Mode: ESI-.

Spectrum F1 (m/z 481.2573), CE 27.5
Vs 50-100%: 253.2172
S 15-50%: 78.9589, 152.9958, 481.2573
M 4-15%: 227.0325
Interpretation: Main product ions: 253.2172 C16H29O2-, 227.0325 C6H12O7P-, 152.9958 C3H6O5P-, 78.9589 O3P-. LPG 16:1, C22H43O9P, [M-H]-; lysophosphatidylglycerol by its class-specific fragments.

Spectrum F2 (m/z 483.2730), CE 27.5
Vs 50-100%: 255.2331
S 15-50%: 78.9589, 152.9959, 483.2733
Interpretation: Fragment formulas: 255.2331 C16H31O2-, 152.9959 C3H6O5P-, 78.9589 O3P-. lysophosphatidylglycerol; LPG 16:0; C22H45O9P; [M-H]-. Branching and the place of the chain on the backbone are not determined.

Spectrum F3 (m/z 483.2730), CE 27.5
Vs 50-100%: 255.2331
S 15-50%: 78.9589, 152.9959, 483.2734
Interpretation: lysophosphatidylglycerol; LPG 16:0; C22H45O9P; [M-H]-.

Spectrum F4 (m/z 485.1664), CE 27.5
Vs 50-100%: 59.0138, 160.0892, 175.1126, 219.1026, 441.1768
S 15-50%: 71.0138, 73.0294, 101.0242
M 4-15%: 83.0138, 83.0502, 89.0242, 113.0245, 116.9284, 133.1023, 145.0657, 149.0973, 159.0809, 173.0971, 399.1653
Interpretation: C22H29O12-; most likely C22H30O12 as [M-H]-. No structure assigned.

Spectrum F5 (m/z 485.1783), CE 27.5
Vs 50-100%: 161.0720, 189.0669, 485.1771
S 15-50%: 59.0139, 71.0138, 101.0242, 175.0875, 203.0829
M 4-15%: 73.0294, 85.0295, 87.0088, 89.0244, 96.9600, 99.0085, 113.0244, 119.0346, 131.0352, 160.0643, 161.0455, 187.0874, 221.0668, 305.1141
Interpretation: C21H29N2O11-; most likely C21H30N2O11 as [M-H]-. No structure assigned.

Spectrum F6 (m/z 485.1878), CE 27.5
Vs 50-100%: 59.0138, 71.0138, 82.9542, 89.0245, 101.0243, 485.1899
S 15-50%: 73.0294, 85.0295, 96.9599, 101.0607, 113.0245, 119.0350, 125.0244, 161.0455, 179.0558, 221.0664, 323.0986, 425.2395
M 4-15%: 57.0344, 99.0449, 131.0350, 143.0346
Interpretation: Not annotated.

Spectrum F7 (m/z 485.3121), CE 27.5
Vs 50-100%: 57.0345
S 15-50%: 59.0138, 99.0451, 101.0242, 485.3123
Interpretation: Composition C26H45O8-; not identified further.

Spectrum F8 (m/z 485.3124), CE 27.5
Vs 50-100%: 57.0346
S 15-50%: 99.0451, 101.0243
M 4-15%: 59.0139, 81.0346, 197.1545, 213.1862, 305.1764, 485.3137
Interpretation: Peaks explained: 101.0243 C4H5O3-, 99.0451 C5H7O2-, 59.0139 C2H3O2-, 57.0346 C3H5O-. Composition C26H45O8-; not identified further.

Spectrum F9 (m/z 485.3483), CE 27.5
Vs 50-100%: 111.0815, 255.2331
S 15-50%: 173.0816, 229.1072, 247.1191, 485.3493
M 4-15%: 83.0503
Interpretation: Main product ions: 255.2331 C16H31O2-, 111.0815 C7H11O-. Composition C27H49O7-; not identified further.

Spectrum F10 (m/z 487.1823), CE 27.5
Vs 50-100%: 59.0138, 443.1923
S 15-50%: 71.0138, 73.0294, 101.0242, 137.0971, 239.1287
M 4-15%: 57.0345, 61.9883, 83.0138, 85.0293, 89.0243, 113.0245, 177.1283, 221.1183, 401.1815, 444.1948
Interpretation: Peaks explained: 443.1923 C21H31O10-, 239.1287 C13H19O4-, 137.0971 C9H13O-, 73.0294 C3H5O2-, 71.0138 C3H3O2-, 59.0138 C2H3O2-. Composition C22H31O12-; not identified further.

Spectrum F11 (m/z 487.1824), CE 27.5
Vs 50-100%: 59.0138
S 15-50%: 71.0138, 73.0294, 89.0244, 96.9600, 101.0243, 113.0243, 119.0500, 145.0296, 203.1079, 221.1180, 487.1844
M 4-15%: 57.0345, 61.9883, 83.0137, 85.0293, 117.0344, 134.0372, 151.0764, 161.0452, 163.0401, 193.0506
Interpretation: Assigned ions: 73.0294 C3H5O2-, 59.0138 C2H3O2-. Best ion formula, uncertain: C22H31O12-.

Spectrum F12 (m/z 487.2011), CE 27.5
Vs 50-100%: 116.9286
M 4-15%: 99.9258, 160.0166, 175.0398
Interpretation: Not annotated.

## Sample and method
Organism listed for the study: Triticum aestivum
Acquired on: Q Exactive
Dataset: Reference metabolome of Triticum aestivum, several tissues, redundant spectra removed
